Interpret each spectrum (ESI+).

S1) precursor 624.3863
184.073 100
526.374 10 C29H52NO7+ (CH7O3P lost)
Which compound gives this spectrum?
Ion formula C30H59NO10P+; adduct and structure open. Likely class: Glycerophospholipids. RT = 7.2 min Collision energy 27.5.

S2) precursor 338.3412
57.070 41 C4H9+
69.070 47 C5H9+
83.086 78 C6H11+
95.085 51 C7H11+
97.101 81 C7H13+
109.101 42 C8H13+
111.117 54 C8H15+
303.304 44 C22H39+ (H2O + NH3 lost)
321.314 50 C22H41O+ (NH3 lost)
338.341 100 C22H44NO+ precursor
Best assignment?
Ion C22H44NO+, likely [M+H]+ of C22H43NO; structure open. RT = 7.2 min Collision energy 27.5.

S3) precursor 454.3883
60.081 16 C3H10N+
85.028 100 C4H5O2+
144.102 4 C7H14NO2+
395.316 3
454.388 72 C27H52NO4+ precursor
Annotation?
acylcarnitine; CAR 20:1; C27H51NO4; [M+H]+. Double-bond position and branching are not determined. RT = 7.2 min Collision energy 27.5.

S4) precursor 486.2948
145.997 5 C2H6NNaO3P+
176.992 30 C3H7NaO5P+
195.002 5 C3H9NaO6P+
363.286 4
425.241 10 C21H39NaO5P+ (C2H7NO lost)
443.252 100 C21H41NaO6P+ (C2H5N lost)
486.292 6 C23H46NNaO6P+ precursor
Which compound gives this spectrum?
Lipid LPE O-18:2 (C23H46NO6P, [M+Na]+); chains and positions are not fixed. RT = 7.2 min Collision energy 27.5.

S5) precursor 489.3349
89.060 19
132.047 14 C5H10NOS+
133.086 15
149.074 88 C5H13N2OS+
211.205 15 C14H27O+
261.127 15
282.242 100 C17H32NO2+
309.278 32 C20H37O2+ (C5H12N2O3S lost)
359.271 48 C19H39N2O2S+ (C6H10O3 lost)
471.324 55 C25H47N2O4S+ (H2O lost)
Annotation?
Ion C25H49N2O5S+, likely [M+H]+ of C25H48N2O5S; structure open. RT = 7.2 min Collision energy 27.5.
Chance of each structure for C25H48N2O5S [M+H]+: CCCCCCCCCCCCCC(=O)SCCNC(=O)CCNC(=O)C(O)C(C)(C)CO (in silico) (11%); CCCCCCCCCCCCCC(=O)N(CCC(=O)NCCS)C(=O)C(O)C(C)(C)CO (11%); something else (78%)

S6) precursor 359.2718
72.044 11 C3H6NO+
102.037 6 C4H8NS+
114.037 11 C5H8NS+
131.063 17 C5H11N2S+
132.047 17 C5H10NOS+
149.074 100 C5H13N2OS+
211.205 25 C14H27O+ (C5H12N2OS lost)
240.231 10 C15H30NO+ (C4H9NOS lost)
282.242 95 C17H32NO2+ (C2H7NS lost)
359.274 20 C19H39N2O2S+ precursor
Identity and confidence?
Ion C19H39N2O2S+, likely [M+H]+ of C19H38N2O2S; structure open. RT = 7.2 min Collision energy 27.5.
Chance of each structure for C19H38N2O2S [M+H]+: CCCCCCCCCCCCCC(=O)NCCC(=O)NCCS (in silico) (20%); something else (80%)

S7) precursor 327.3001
71.060 100 C3H7N2+
72.044 35 C3H6NO+
89.071 56 C3H9N2O+
95.085 3
98.984 31
174.992 6
282.279 31 C18H36NO+ (CH3NO lost)
299.306 4 C18H39N2O+ (CO lost)
310.311 6
Best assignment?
Ion C19H39N2O2+, likely [M+H]+ of C19H38N2O2; structure open. RT = 7.3 min Collision energy 27.5.
Chance of each structure for C19H38N2O2 [M+H]+: CCCCCCCCCCCCCCCC(=O)NCCNC=O (in silico) (7%); N-(3-amino-3-oxopropyl)hexadecanamide, CCCCCCCCCCCCCCCC(=O)NCCC(N)=O (4%); something else (89%)

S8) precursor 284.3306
57.070 2 C4H9+
71.085 2 C5H11+
85.101 1 C6H13+ (C13H29N lost)
284.330 100 C19H42N+ precursor
What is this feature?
Ion formula C19H42N+; adduct and structure open. RT = 7.3 min Collision energy 27.5.

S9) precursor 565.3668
78.037 7 C2H8NS+
102.037 11 C4H8NS+
131.063 14 C5H11N2S+
132.047 13 C5H10NOS+
149.074 100 C5H13N2OS+
184.073 6
261.126 20 C11H21N2O3S+
358.274 19 C23H36NO2+
435.303 48 C25H43N2O2S+ (C6H10O3 lost)
547.355 54 C31H51N2O4S+ (H2O lost)
Which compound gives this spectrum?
Ion C31H53N2O5S+, likely [M+H]+ of C31H52N2O5S; structure open. RT = 7.3 min Collision energy 27.5.
Chance of each structure for C31H52N2O5S [M+H]+: CCCCCC=CCC=CCC=CCC=CCCCC(=O)SCCNC(=O)CCNC(=O)C(O)C(C)(C)CO (in silico) (15%); something else (85%)

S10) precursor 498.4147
60.081 18 C3H10N+
85.028 83 C4H5O2+
87.044 8 C4H7O2+
104.107 19 C5H14NO+
105.110 7
145.049 17 C6H9O4+
184.073 21
185.076 10
186.077 4
498.414 100 C29H56NO5+ precursor
Which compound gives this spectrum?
Lipid: CAR 22:1;O (C29H55NO5, [M+H]+). RT = 7.3 min Collision energy 27.5.

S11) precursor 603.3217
66.882 13
78.946 16
104.106 26 C5H14NO+
202.109 14 C12H14N2O+•
270.314 33 C18H40N+
483.253 16 C24H44KO5S+ (C7H8N2 lost)
517.790 16
603.322 100 C31H52KN2O5S+ precursor
Identity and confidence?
Ion C31H52KN2O5S+, likely [M+K]+ of C31H52N2O5S; structure open. Another ion of the same compound would help confirm this. RT = 7.3 min Collision energy 27.5.

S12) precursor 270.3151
57.070 22 C4H9+
71.086 21 C5H11+ (C13H29N lost)
85.101 13 C6H13+ (C12H27N lost)
99.117 1 C7H15+ (C11H25N lost)
210.073 1
270.315 100 C18H40N+ precursor
Which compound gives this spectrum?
Ion formula C18H40N+; adduct and structure open. RT = 7.4 min Collision energy 27.5.

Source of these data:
Acquired on: Thermo Q Exactive Orbitrap
This injection: run type: pooled QC; method: positive mode; sample source: Heart; chromatography: Reversed phase; Imtakt Cadenza CD-C18 (150 x 2.1mm, 3um); material: Heart; genotype: WT
Data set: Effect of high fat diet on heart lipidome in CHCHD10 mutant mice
